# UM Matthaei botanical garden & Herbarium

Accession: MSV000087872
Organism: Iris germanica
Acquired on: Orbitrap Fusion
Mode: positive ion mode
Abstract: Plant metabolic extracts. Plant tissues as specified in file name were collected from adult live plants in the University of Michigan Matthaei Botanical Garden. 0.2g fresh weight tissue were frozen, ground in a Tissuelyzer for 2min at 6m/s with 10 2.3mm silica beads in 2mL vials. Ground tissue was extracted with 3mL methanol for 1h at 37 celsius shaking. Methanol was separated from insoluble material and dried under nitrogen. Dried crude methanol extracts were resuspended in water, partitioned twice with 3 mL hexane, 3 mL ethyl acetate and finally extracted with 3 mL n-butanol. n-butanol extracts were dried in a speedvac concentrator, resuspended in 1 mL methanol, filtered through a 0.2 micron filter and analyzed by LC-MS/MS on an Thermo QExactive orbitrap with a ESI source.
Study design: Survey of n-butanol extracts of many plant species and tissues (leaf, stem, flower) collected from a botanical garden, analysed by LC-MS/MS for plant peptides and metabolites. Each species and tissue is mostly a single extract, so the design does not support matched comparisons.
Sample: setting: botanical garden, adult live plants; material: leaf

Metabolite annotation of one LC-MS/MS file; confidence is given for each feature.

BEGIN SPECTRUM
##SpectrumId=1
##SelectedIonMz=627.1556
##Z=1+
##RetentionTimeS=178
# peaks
273.0388 : 11 [C14H9O6+]
285.0397 : 6 [C15H9O6+]
303.0494 : 14 [C15H11O7+]
327.0494 : 8 [C17H11O7+]
334.7551 : 5
345.0600 : 8 [C17H13O8+]
357.0596 : 14 [C18H13O8+]
369.0604 : 8 [C19H13O8+]
387.0708 : 20 [C19H15O9+]
399.0721 : 9 [C20H15O9+]
405.0817 : 10 [C19H17O10+]
447.0921 : 22 [C21H19O11+ loss of C6H12O6]
465.1024 : 100 [C21H21O12+ loss of C6H10O5]
627.1538 : 18 [C27H31O17+ precursor]
END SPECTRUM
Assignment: Ion C27H31O17+, likely [M+H]+ of C27H30O17; structure open. Likely class: Benzopyrans.

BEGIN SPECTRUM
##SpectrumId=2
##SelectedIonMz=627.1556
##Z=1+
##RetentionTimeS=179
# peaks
273.0393 : 12 [C14H9O6+]
285.0393 : 6 [C15H9O6+]
303.0493 : 12 [C15H11O7+]
327.0496 : 5 [C17H11O7+]
334.7558 : 5
345.0606 : 6 [C17H13O8+]
357.0585 : 10
369.0593 : 11 [C19H13O8+]
387.0706 : 23 [C19H15O9+]
399.0710 : 12 [C20H15O9+]
405.0847 : 7
447.0919 : 19 [C21H19O11+ loss of C6H12O6]
465.1020 : 100 [C21H21O12+ loss of C6H10O5]
627.1547 : 18 [C27H31O17+ precursor]
END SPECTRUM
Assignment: Ion C27H31O17+, likely [M+H]+ of C27H30O17; structure open. Likely class: Benzopyrans.

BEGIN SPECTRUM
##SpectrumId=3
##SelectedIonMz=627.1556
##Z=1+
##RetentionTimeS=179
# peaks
273.0392 : 13 [C14H9O6+]
285.0375 : 6
303.0495 : 14 [C15H11O7+]
327.0497 : 9 [C17H11O7+]
345.0590 : 6
357.0608 : 12 [C18H13O8+]
369.0603 : 10 [C19H13O8+]
387.0706 : 22 [C19H15O9+]
399.0706 : 11 [C20H15O9+]
405.0830 : 8 [C19H17O10+]
429.0837 : 3
447.0918 : 23 [C21H19O11+ loss of C6H12O6]
465.1021 : 100 [C21H21O12+ loss of C6H10O5]
627.1553 : 18 [C27H31O17+ precursor]
END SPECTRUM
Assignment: Ion C27H31O17+, likely [M+H]+ of C27H30O17; structure open. Likely class: Benzopyrans.

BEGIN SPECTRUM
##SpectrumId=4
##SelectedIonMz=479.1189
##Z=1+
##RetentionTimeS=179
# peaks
329.0251 : 6
329.0645 : 100 [C17H13O7+ loss of C5H10O5]
334.7434 : 14
334.8073 : 6
359.0748 : 50 [C18H15O8+ loss of C4H8O4]
369.0961 : 12 [C20H17O7+ loss of C2H6O5]
383.0752 : 57 [C20H15O8+ loss of C2H8O4]
395.0757 : 8 [C21H15O8+ loss of CH8O4]
397.0938 : 7 [C21H17O8+ loss of CH6O4]
407.0768 : 16 [C22H15O8+ loss of H8O4]
413.0851 : 19 [C21H17O9+ loss of CH6O3]
425.0862 : 27 [C22H17O9+ loss of 3 H2O]
443.0970 : 36 [C22H19O10+ loss of 2 H2O]
461.1074 : 11 [C22H21O11+ loss of H2O]
END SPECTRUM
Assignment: Ion formula C22H23O12+; adduct and structure open.

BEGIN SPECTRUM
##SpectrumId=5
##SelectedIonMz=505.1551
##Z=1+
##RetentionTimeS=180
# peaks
85.0289 : 7 [C4H5O2+]
127.0389 : 7 [C6H7O3+]
145.0495 : 4
181.0492 : 100 [C9H9O4+]
199.0596 : 4
334.7445 : 5
343.1022 : 19 [C15H19O9+ loss of C6H10O5]
END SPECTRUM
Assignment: Best ion formula, uncertain: C21H29O14+.

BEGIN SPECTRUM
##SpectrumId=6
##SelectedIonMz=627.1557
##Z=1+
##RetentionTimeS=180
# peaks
273.0390 : 15 [C14H9O6+]
285.0385 : 6 [C15H9O6+]
303.0496 : 15 [C15H11O7+]
327.0493 : 6 [C17H11O7+]
334.7586 : 5
345.0589 : 7
357.0588 : 13
369.0597 : 13 [C19H13O8+]
387.0696 : 20 [C19H15O9+]
399.0694 : 10 [C20H15O9+]
405.0807 : 10 [C19H17O10+]
447.0921 : 21 [C21H19O11+ loss of C6H12O6]
465.1024 : 100 [C21H21O12+ loss of C6H10O5]
627.1545 : 19 [C27H31O17+ precursor]
END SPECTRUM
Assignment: Ion C27H31O17+, likely [M+H]+ of C27H30O17; structure open. Likely class: Benzopyrans.

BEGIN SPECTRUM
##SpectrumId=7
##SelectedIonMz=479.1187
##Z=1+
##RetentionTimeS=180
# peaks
237.7269 : 3
304.2987 : 3
329.0649 : 100 [C17H13O7+ loss of C5H10O5]
355.0810 : 7 [C19H15O7+ loss of C3H8O5]
359.0758 : 41 [C18H15O8+ loss of C4H8O4]
369.0951 : 10
383.0755 : 52 [C20H15O8+ loss of C2H8O4]
395.0766 : 8 [C21H15O8+ loss of CH8O4]
397.0948 : 6
407.0737 : 13
413.0865 : 22 [C21H17O9+ loss of CH6O3]
425.0842 : 24
443.0959 : 33 [C22H19O10+ loss of 2 H2O]
461.1068 : 12 [C22H21O11+ loss of H2O]
END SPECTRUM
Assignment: Ion formula C22H23O12+; adduct and structure open.

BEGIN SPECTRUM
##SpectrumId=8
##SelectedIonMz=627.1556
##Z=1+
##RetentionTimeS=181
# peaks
273.0387 : 15 [C14H9O6+]
285.0392 : 5 [C15H9O6+]
303.0493 : 11 [C15H11O7+]
327.0504 : 7 [C17H11O7+]
339.0502 : 5 [C18H11O7+]
345.0598 : 5 [C17H13O8+]
357.0602 : 13 [C18H13O8+]
369.0588 : 12
387.0700 : 22 [C19H15O9+]
399.0698 : 10 [C20H15O9+]
405.0792 : 9
447.0912 : 23 [C21H19O11+ loss of C6H12O6]
465.1023 : 100 [C21H21O12+ loss of C6H10O5]
627.1563 : 19 [C27H31O17+ precursor]
END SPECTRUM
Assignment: Ion C27H31O17+, likely [M+H]+ of C27H30O17; structure open. Likely class: Benzopyrans.

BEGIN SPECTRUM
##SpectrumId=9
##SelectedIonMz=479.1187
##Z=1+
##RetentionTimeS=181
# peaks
329.0648 : 100 [C17H13O7+ loss of C5H10O5]
334.7182 : 10
334.7612 : 10
355.0805 : 10 [C19H15O7+ loss of C3H8O5]
359.0765 : 43 [C18H15O8+ loss of C4H8O4]
369.0944 : 9
383.0758 : 67 [C20H15O8+ loss of C2H8O4]
395.0764 : 8 [C21H15O8+ loss of CH8O4]
397.0910 : 7 [C21H17O8+ loss of CH6O4]
407.0761 : 14 [C22H15O8+ loss of H8O4]
413.0837 : 20
425.0858 : 26 [C22H17O9+ loss of 3 H2O]
443.0970 : 37 [C22H19O10+ loss of 2 H2O]
461.1086 : 13 [C22H21O11+ loss of H2O]
END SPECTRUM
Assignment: Ion formula C22H23O12+; adduct and structure open. Likely class: Flavonoids.

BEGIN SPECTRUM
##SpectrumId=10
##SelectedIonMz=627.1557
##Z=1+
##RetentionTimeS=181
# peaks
273.0385 : 12 [C14H9O6+]
285.0395 : 7 [C15H9O6+]
303.0492 : 14 [C15H11O7+]
327.0495 : 6 [C17H11O7+]
334.7010 : 4
345.0598 : 7 [C17H13O8+]
357.0602 : 13 [C18H13O8+]
369.0598 : 12 [C19H13O8+]
387.0706 : 22 [C19H15O9+]
399.0714 : 10 [C20H15O9+]
405.0806 : 8 [C19H17O10+]
447.0924 : 21 [C21H19O11+ loss of C6H12O6]
465.1020 : 100 [C21H21O12+ loss of C6H10O5]
627.1536 : 20 [C27H31O17+ precursor]
END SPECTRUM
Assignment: Ion C27H31O17+, likely [M+H]+ of C27H30O17; structure open.

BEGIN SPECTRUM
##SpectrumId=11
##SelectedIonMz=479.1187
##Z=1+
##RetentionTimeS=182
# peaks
317.2072 : 7
329.0650 : 100 [C17H13O7+ loss of C5H10O5]
334.7117 : 6
334.7539 : 9
359.0753 : 41 [C18H15O8+ loss of C4H8O4]
369.0975 : 15 [C20H17O7+ loss of C2H6O5]
383.0756 : 59 [C20H15O8+ loss of C2H8O4]
395.0759 : 7 [C21H15O8+ loss of CH8O4]
407.0753 : 11 [C22H15O8+ loss of H8O4]
413.0842 : 21
422.7828 : 7
425.0854 : 34 [C22H17O9+ loss of 3 H2O]
443.0965 : 37 [C22H19O10+ loss of 2 H2O]
461.1071 : 13 [C22H21O11+ loss of H2O]
END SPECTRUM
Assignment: Ion formula C22H23O12+; adduct and structure open. Likely class: Flavonoids.

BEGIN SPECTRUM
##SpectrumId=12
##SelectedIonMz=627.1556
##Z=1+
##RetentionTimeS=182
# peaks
273.0389 : 12 [C14H9O6+]
285.0392 : 6 [C15H9O6+]
303.0491 : 16 [C15H11O7+]
327.0489 : 8 [C17H11O7+]
334.7366 : 5
345.0589 : 7
357.0602 : 16 [C18H13O8+]
369.0599 : 12 [C19H13O8+]
387.0706 : 21 [C19H15O9+]
399.0712 : 10 [C20H15O9+]
405.0824 : 8 [C19H17O10+]
447.0920 : 25 [C21H19O11+ loss of C6H12O6]
465.1020 : 100 [C21H21O12+ loss of C6H10O5]
627.1535 : 21 [C27H31O17+ precursor]
END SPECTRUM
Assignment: Ion C27H31O17+, likely [M+H]+ of C27H30O17; structure open.

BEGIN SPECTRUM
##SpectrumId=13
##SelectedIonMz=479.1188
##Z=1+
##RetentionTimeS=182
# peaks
317.2072 : 10
329.0651 : 100 [C17H13O7+ loss of C5H10O5]
334.7043 : 7
334.7460 : 7
359.0753 : 49 [C18H15O8+ loss of C4H8O4]
369.0950 : 13
383.0756 : 57 [C20H15O8+ loss of C2H8O4]
395.0738 : 7
397.0927 : 8 [C21H17O8+ loss of CH6O4]
407.0732 : 15
413.0869 : 26 [C21H17O9+ loss of CH6O3]
425.0865 : 34 [C22H17O9+ loss of 3 H2O]
443.0972 : 33 [C22H19O10+ loss of 2 H2O]
461.1085 : 8 [C22H21O11+ loss of H2O]
END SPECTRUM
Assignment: Ion formula C22H23O12+; adduct and structure open. Likely class: Flavonoids.

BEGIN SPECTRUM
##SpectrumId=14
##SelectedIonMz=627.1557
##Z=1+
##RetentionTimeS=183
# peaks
273.0393 : 11 [C14H9O6+]
285.0396 : 7 [C15H9O6+]
303.0493 : 11 [C15H11O7+]
327.0501 : 6 [C17H11O7+]
334.7256 : 6
345.0599 : 7 [C17H13O8+]
357.0593 : 10 [C18H13O8+]
369.0605 : 11 [C19H13O8+]
387.0703 : 22 [C19H15O9+]
399.0694 : 10 [C20H15O9+]
405.0812 : 8 [C19H17O10+]
447.0913 : 22 [C21H19O11+ loss of C6H12O6]
465.1021 : 100 [C21H21O12+ loss of C6H10O5]
627.1530 : 19 [C27H31O17+ precursor]
END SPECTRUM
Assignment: Ion C27H31O17+, likely [M+H]+ of C27H30O17; structure open. Likely class: Benzopyrans.

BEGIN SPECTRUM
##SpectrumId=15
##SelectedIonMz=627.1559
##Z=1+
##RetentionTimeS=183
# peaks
273.0389 : 15 [C14H9O6+]
285.0387 : 6 [C15H9O6+]
303.0500 : 14 [C15H11O7+]
327.0511 : 6 [C17H11O7+]
334.7193 : 5
345.0598 : 8 [C17H13O8+]
357.0601 : 18 [C18H13O8+]
369.0601 : 12 [C19H13O8+]
387.0705 : 24 [C19H15O9+]
399.0710 : 8 [C20H15O9+]
405.0822 : 9 [C19H17O10+]
447.0919 : 23 [C21H19O11+ loss of C6H12O6]
465.1024 : 100 [C21H21O12+ loss of C6H10O5]
627.1548 : 19 [C27H31O17+ precursor]
END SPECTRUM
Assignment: Ion C27H31O17+, likely [M+H]+ of C27H30O17; structure open. Likely class: Benzopyrans.

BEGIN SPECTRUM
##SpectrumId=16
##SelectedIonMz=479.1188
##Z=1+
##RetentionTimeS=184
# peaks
299.1960 : 6
317.2061 : 10
329.0651 : 100 [C17H13O7+ loss of C5H10O5]
355.0809 : 7 [C19H15O7+ loss of C3H8O5]
359.0757 : 50 [C18H15O8+ loss of C4H8O4]
369.0969 : 11 [C20H17O7+ loss of C2H6O5]
383.0755 : 59 [C20H15O8+ loss of C2H8O4]
395.0758 : 9 [C21H15O8+ loss of CH8O4]
397.0905 : 4 [C21H17O8+ loss of CH6O4]
407.0742 : 12
413.0877 : 22 [C21H17O9+ loss of CH6O3]
425.0867 : 28 [C22H17O9+ loss of 3 H2O]
443.0966 : 31 [C22H19O10+ loss of 2 H2O]
461.1066 : 12 [C22H21O11+ loss of H2O]
END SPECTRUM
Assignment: Ion formula C22H23O12+; adduct and structure open. Likely class: Flavonoids.

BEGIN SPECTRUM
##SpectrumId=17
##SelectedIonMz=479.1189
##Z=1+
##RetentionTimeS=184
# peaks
317.2070 : 7
329.0650 : 100 [C17H13O7+ loss of C5H10O5]
334.7191 : 7
355.0815 : 7 [C19H15O7+ loss of C3H8O5]
359.0754 : 48 [C18H15O8+ loss of C4H8O4]
369.0954 : 14 [C20H17O7+ loss of C2H6O5]
383.0754 : 53 [C20H15O8+ loss of C2H8O4]
395.0767 : 7 [C21H15O8+ loss of CH8O4]
397.0908 : 7 [C21H17O8+ loss of CH6O4]
407.0744 : 13
413.0869 : 27 [C21H17O9+ loss of CH6O3]
425.0857 : 29 [C22H17O9+ loss of 3 H2O]
443.0964 : 31 [C22H19O10+ loss of 2 H2O]
461.1080 : 12 [C22H21O11+ loss of H2O]
END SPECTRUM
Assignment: Ion formula C22H23O12+; adduct and structure open. Likely class: Flavonoids.

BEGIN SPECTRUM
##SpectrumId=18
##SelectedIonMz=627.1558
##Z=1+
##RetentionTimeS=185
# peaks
273.0385 : 13 [C14H9O6+]
285.0384 : 7 [C15H9O6+]
303.0489 : 17 [C15H11O7+]
327.0495 : 9 [C17H11O7+]
345.0602 : 7 [C17H13O8+]
357.0594 : 16 [C18H13O8+]
369.0594 : 11 [C19H13O8+]
387.0710 : 22 [C19H15O9+]
399.0691 : 8
405.0819 : 9 [C19H17O10+]
429.0815 : 5 [C21H17O10+ loss of C6H14O7]
447.0909 : 25 [C21H19O11+ loss of C6H12O6]
465.1020 : 100 [C21H21O12+ loss of C6H10O5]
627.1548 : 20 [C27H31O17+ precursor]
END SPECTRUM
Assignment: Ion C27H31O17+, likely [M+H]+ of C27H30O17; structure open. Likely class: Benzopyrans.

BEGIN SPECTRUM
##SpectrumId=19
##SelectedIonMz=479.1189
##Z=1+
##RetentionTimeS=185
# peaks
317.2065 : 5
329.0650 : 100 [C17H13O7+ loss of C5H10O5]
334.6989 : 6
355.0796 : 5
359.0750 : 42 [C18H15O8+ loss of C4H8O4]
369.0973 : 13 [C20H17O7+ loss of C2H6O5]
383.0759 : 54 [C20H15O8+ loss of C2H8O4]
395.0767 : 6 [C21H15O8+ loss of CH8O4]
397.0929 : 5 [C21H17O8+ loss of CH6O4]
407.0763 : 13 [C22H15O8+ loss of H8O4]
413.0863 : 22 [C21H17O9+ loss of CH6O3]
425.0855 : 29 [C22H17O9+ loss of 3 H2O]
443.0965 : 33 [C22H19O10+ loss of 2 H2O]
461.1075 : 9 [C22H21O11+ loss of H2O]
END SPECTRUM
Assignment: Ion formula C22H23O12+; adduct and structure open. Likely class: Flavonoids.

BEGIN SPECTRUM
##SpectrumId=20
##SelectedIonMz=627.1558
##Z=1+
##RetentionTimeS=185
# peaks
273.0384 : 14 [C14H9O6+]
285.0386 : 8 [C15H9O6+]
303.0499 : 15 [C15H11O7+]
327.0519 : 6 [C17H11O7+]
334.6959 : 5
345.0599 : 5 [C17H13O8+]
357.0596 : 12 [C18H13O8+]
369.0594 : 12 [C19H13O8+]
387.0705 : 21 [C19H15O9+]
399.0712 : 9 [C20H15O9+]
405.0805 : 10 [C19H17O10+]
447.0910 : 24 [C21H19O11+ loss of C6H12O6]
465.1021 : 100 [C21H21O12+ loss of C6H10O5]
627.1553 : 21 [C27H31O17+ precursor]
END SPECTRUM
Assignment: Ion C27H31O17+, likely [M+H]+ of C27H30O17; structure open. Likely class: Benzopyrans.

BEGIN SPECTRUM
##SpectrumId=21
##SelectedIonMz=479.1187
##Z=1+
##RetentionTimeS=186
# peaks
329.0652 : 100 [C17H13O7+ loss of C5H10O5]
334.7102 : 6
355.0806 : 5 [C19H15O7+ loss of C3H8O5]
359.0754 : 41 [C18H15O8+ loss of C4H8O4]
369.0969 : 10 [C20H17O7+ loss of C2H6O5]
383.0757 : 51 [C20H15O8+ loss of C2H8O4]
395.0756 : 5 [C21H15O8+ loss of CH8O4]
397.0913 : 5 [C21H17O8+ loss of CH6O4]
407.0741 : 15
413.0868 : 23 [C21H17O9+ loss of CH6O3]
425.0863 : 30 [C22H17O9+ loss of 3 H2O]
443.0967 : 35 [C22H19O10+ loss of 2 H2O]
461.1071 : 10 [C22H21O11+ loss of H2O]
479.1184 : 3 [C22H23O12+ precursor]
END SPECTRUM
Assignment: Ion formula C22H23O12+; adduct and structure open. Likely class: Flavonoids.

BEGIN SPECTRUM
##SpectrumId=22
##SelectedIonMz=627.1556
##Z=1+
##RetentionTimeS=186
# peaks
273.0385 : 13 [C14H9O6+]
285.0393 : 8 [C15H9O6+]
303.0498 : 15 [C15H11O7+]
327.0504 : 7 [C17H11O7+]
334.6638 : 5
345.0600 : 8 [C17H13O8+]
357.0599 : 16 [C18H13O8+]
369.0606 : 15 [C19H13O8+]
387.0703 : 23 [C19H15O9+]
399.0707 : 9 [C20H15O9+]
405.0797 : 8
447.0918 : 25 [C21H19O11+ loss of C6H12O6]
465.1022 : 100 [C21H21O12+ loss of C6H10O5]
627.1534 : 19 [C27H31O17+ precursor]
END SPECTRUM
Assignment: Ion C27H31O17+, likely [M+H]+ of C27H30O17; structure open. Likely class: Benzopyrans.

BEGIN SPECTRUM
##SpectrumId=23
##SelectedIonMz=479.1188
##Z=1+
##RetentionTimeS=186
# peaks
329.0651 : 100 [C17H13O7+ loss of C5H10O5]
355.0816 : 4
359.0756 : 41 [C18H15O8+ loss of C4H8O4]
369.0961 : 9 [C20H17O7+ loss of C2H6O5]
383.0754 : 57 [C20H15O8+ loss of C2H8O4]
395.0772 : 8 [C21H15O8+ loss of CH8O4]
397.0925 : 7 [C21H17O8+ loss of CH6O4]
407.0762 : 12 [C22H15O8+ loss of H8O4]
413.0863 : 23 [C21H17O9+ loss of CH6O3]
425.0856 : 26 [C22H17O9+ loss of 3 H2O]
443.0970 : 33 [C22H19O10+ loss of 2 H2O]
461.1072 : 10 [C22H21O11+ loss of H2O]
END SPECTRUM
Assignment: Ion formula C22H23O12+; adduct and structure open. Likely class: Flavonoids.

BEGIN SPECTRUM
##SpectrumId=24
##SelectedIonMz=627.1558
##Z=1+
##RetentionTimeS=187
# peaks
273.0387 : 13 [C14H9O6+]
285.0390 : 7 [C15H9O6+]
303.0493 : 17 [C15H11O7+]
327.0491 : 7 [C17H11O7+]
334.7442 : 4
345.0597 : 5 [C17H13O8+]
357.0601 : 11 [C18H13O8+]
369.0588 : 14
387.0704 : 22 [C19H15O9+]
399.0713 : 8 [C20H15O9+]
405.0822 : 9 [C19H17O10+]
447.0919 : 21 [C21H19O11+ loss of C6H12O6]
465.1020 : 100 [C21H21O12+ loss of C6H10O5]
627.1527 : 22 [C27H31O17+ precursor]
END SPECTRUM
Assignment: Ion C27H31O17+, likely [M+H]+ of C27H30O17; structure open. Likely class: Benzopyrans.

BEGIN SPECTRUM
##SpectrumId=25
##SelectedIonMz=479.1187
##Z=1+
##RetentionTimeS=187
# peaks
329.0651 : 100 [C17H13O7+ loss of C5H10O5]
355.0806 : 6 [C19H15O7+ loss of C3H8O5]
359.0755 : 38 [C18H15O8+ loss of C4H8O4]
369.0962 : 13 [C20H17O7+ loss of C2H6O5]
383.0755 : 47 [C20H15O8+ loss of C2H8O4]
395.0749 : 7 [C21H15O8+ loss of CH8O4]
397.0914 : 7 [C21H17O8+ loss of CH6O4]
407.0762 : 15 [C22H15O8+ loss of H8O4]
413.0860 : 23 [C21H17O9+ loss of CH6O3]
425.0865 : 26 [C22H17O9+ loss of 3 H2O]
443.0964 : 31 [C22H19O10+ loss of 2 H2O]
461.1076 : 10 [C22H21O11+ loss of H2O]
END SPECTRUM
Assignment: Ion formula C22H23O12+; adduct and structure open.

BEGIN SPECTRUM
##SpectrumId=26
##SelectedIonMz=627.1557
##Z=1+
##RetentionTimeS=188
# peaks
273.0385 : 12 [C14H9O6+]
285.0401 : 8 [C15H9O6+]
303.0497 : 18 [C15H11O7+]
327.0490 : 6 [C17H11O7+]
334.7272 : 5
345.0598 : 5 [C17H13O8+]
357.0600 : 14 [C18H13O8+]
369.0596 : 10 [C19H13O8+]
387.0706 : 22 [C19H15O9+]
399.0706 : 8 [C20H15O9+]
405.0812 : 8 [C19H17O10+]
447.0914 : 25 [C21H19O11+ loss of C6H12O6]
465.1023 : 100 [C21H21O12+ loss of C6H10O5]
627.1542 : 19 [C27H31O17+ precursor]
END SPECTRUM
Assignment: Ion C27H31O17+, likely [M+H]+ of C27H30O17; structure open. Likely class: Benzopyrans.

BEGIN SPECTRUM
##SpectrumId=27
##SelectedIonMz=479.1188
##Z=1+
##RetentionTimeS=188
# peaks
329.0650 : 100 [C17H13O7+ loss of C5H10O5]
334.7268 : 4
355.0808 : 4 [C19H15O7+ loss of C3H8O5]
359.0758 : 44 [C18H15O8+ loss of C4H8O4]
369.0961 : 11 [C20H17O7+ loss of C2H6O5]
383.0757 : 49 [C20H15O8+ loss of C2H8O4]
395.0758 : 9 [C21H15O8+ loss of CH8O4]
397.0914 : 6 [C21H17O8+ loss of CH6O4]
407.0757 : 14 [C22H15O8+ loss of H8O4]
413.0856 : 23 [C21H17O9+ loss of CH6O3]
425.0869 : 27 [C22H17O9+ loss of 3 H2O]
443.0966 : 34 [C22H19O10+ loss of 2 H2O]
461.1087 : 13 [C22H21O11+ loss of H2O]
END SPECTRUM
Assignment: Ion formula C22H23O12+; adduct and structure open. Likely class: Flavonoids.

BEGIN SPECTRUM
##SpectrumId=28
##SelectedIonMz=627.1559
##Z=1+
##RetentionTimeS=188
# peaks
273.0386 : 14 [C14H9O6+]
285.0398 : 10 [C15H9O6+]
303.0491 : 19 [C15H11O7+]
327.0483 : 7
334.7370 : 5
345.0603 : 8 [C17H13O8+]
357.0596 : 16 [C18H13O8+]
369.0607 : 14 [C19H13O8+]
387.0707 : 25 [C19H15O9+]
399.0702 : 9 [C20H15O9+]
405.0820 : 8 [C19H17O10+]
447.0915 : 24 [C21H19O11+ loss of C6H12O6]
465.1024 : 100 [C21H21O12+ loss of C6H10O5]
627.1549 : 19 [C27H31O17+ precursor]
END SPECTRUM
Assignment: Ion C27H31O17+, likely [M+H]+ of C27H30O17; structure open.

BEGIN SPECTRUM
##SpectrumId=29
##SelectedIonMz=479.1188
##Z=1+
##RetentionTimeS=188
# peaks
317.0656 : 3
329.0650 : 100 [C17H13O7+ loss of C5H10O5]
355.0813 : 5 [C19H15O7+ loss of C3H8O5]
359.0757 : 45 [C18H15O8+ loss of C4H8O4]
369.0970 : 13 [C20H17O7+ loss of C2H6O5]
383.0757 : 51 [C20H15O8+ loss of C2H8O4]
395.0748 : 9 [C21H15O8+ loss of CH8O4]
397.0896 : 6
407.0753 : 14 [C22H15O8+ loss of H8O4]
413.0864 : 22 [C21H17O9+ loss of CH6O3]
425.0860 : 28 [C22H17O9+ loss of 3 H2O]
443.0964 : 35 [C22H19O10+ loss of 2 H2O]
461.1078 : 11 [C22H21O11+ loss of H2O]
END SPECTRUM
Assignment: Ion formula C22H23O12+; adduct and structure open. Likely class: Flavonoids.

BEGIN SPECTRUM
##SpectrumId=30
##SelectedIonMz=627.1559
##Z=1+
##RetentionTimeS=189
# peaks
273.0387 : 13 [C14H9O6+]
285.0391 : 6 [C15H9O6+]
303.0489 : 24 [C15H11O7+]
327.0490 : 8 [C17H11O7+]
345.0591 : 8 [C17H13O8+]
357.0604 : 14 [C18H13O8+]
369.0605 : 13 [C19H13O8+]
387.0699 : 21 [C19H15O9+]
399.0705 : 6 [C20H15O9+]
405.0814 : 7 [C19H17O10+]
429.0832 : 4
447.0919 : 24 [C21H19O11+ loss of C6H12O6]
465.1023 : 100 [C21H21O12+ loss of C6H10O5]
627.1506 : 21 [C27H31O17+ precursor]
END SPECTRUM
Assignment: Ion C27H31O17+, likely [M+H]+ of C27H30O17; structure open. Likely class: Benzopyrans.

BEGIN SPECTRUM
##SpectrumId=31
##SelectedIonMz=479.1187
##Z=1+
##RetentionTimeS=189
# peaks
329.0649 : 100 [C17H13O7+ loss of C5H10O5]
355.0795 : 5
359.0755 : 42 [C18H15O8+ loss of C4H8O4]
369.0960 : 14 [C20H17O7+ loss of C2H6O5]
383.0754 : 55 [C20H15O8+ loss of C2H8O4]
395.0766 : 8 [C21H15O8+ loss of CH8O4]
397.0906 : 6 [C21H17O8+ loss of CH6O4]
407.0754 : 15 [C22H15O8+ loss of H8O4]
413.0859 : 22 [C21H17O9+ loss of CH6O3]
425.0857 : 26 [C22H17O9+ loss of 3 H2O]
443.0961 : 32 [C22H19O10+ loss of 2 H2O]
461.1076 : 12 [C22H21O11+ loss of H2O]
END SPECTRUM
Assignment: Ion formula C22H23O12+; adduct and structure open. Likely class: Flavonoids.

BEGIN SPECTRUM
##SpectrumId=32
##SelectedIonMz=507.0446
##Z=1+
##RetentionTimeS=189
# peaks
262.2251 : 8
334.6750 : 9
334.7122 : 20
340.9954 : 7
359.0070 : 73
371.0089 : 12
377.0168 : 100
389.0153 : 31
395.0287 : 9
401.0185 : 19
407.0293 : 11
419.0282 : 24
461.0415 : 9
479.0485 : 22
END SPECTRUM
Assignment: Unknown.

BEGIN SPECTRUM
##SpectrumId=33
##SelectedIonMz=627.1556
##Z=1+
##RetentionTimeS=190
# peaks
273.0392 : 16 [C14H9O6+]
285.0385 : 8 [C15H9O6+]
303.0493 : 20 [C15H11O7+]
327.0493 : 5 [C17H11O7+]
345.0600 : 6 [C17H13O8+]
357.0595 : 12 [C18H13O8+]
369.0587 : 14
387.0702 : 22 [C19H15O9+]
399.0705 : 5 [C20H15O9+]
405.0807 : 8 [C19H17O10+]
429.0801 : 5 [C21H17O10+ loss of C6H14O7]
447.0917 : 27 [C21H19O11+ loss of C6H12O6]
465.1021 : 100 [C21H21O12+ loss of C6H10O5]
627.1547 : 21 [C27H31O17+ precursor]
END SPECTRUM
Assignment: Ion C27H31O17+, likely [M+H]+ of C27H30O17; structure open. Likely class: Benzopyrans.
